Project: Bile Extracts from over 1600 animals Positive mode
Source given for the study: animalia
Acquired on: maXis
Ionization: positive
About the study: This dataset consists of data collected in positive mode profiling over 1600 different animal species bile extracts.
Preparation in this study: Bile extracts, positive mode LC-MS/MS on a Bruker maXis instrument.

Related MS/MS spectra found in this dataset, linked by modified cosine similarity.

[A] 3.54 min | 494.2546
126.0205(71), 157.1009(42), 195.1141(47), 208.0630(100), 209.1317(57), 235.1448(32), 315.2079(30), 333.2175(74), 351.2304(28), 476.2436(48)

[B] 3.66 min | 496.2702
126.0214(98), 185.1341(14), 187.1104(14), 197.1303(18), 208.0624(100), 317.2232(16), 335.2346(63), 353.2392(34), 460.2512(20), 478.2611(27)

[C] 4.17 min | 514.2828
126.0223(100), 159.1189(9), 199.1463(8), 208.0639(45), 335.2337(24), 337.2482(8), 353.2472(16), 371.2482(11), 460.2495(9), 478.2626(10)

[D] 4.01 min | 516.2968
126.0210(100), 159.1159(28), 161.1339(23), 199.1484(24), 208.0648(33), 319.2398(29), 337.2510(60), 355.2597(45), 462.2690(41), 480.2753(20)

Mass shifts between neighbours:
C to D: +2.0140, +H2
B to C: +18.0126, +H2O
A to B: +2.0156, +H2

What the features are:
D: Main product ions: 480.2753 C26H42NO5S+, 355.2597 C24H35O2+, 337.2510 C24H33O+, 319.2398 C24H31+, 159.1159 C12H15+, 126.0210 C2H8NO3S+. Likely formula C26H45NO7S ([M+H]+, ion C26H46NO7S+). Likely class: Steroids and steroid derivatives.
C: Likely formula C26H43NO7S ([M+H]+, ion C26H44NO7S+).
B: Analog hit: taurohyocholic acid | CC(CCC(=O)NCCS(=O)(=O)O)C1CCC2C3C(O)C(O)C4CC(O)CCC4(C)C3CCC12C | [M+H-H2O]+ | delta -2.0157 | -H2. (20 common, 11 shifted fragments) That gives C26H42NO6S+. The formula is firmer than the structure.
A: Assigned ions: 476.2436 C26H38NO5S+, 333.2175 C24H29O+, 209.1317 C16H17+, 208.0630 C7H14NO4S+, 157.1009 C12H13+, 126.0205 C2H8NO3S+. Level 3: related to the [M+H-H2O]+ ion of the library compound, CC(CCC(=O)NCCS(=O)(=O)O)C1CCC2C3C(O)CC4CC(=O)CCC4(C)C3CC(O)C12C, with -H2 (-2.0157 Da). (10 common, 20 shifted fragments) Ion formula C26H40NO6S+. The link is tentative.
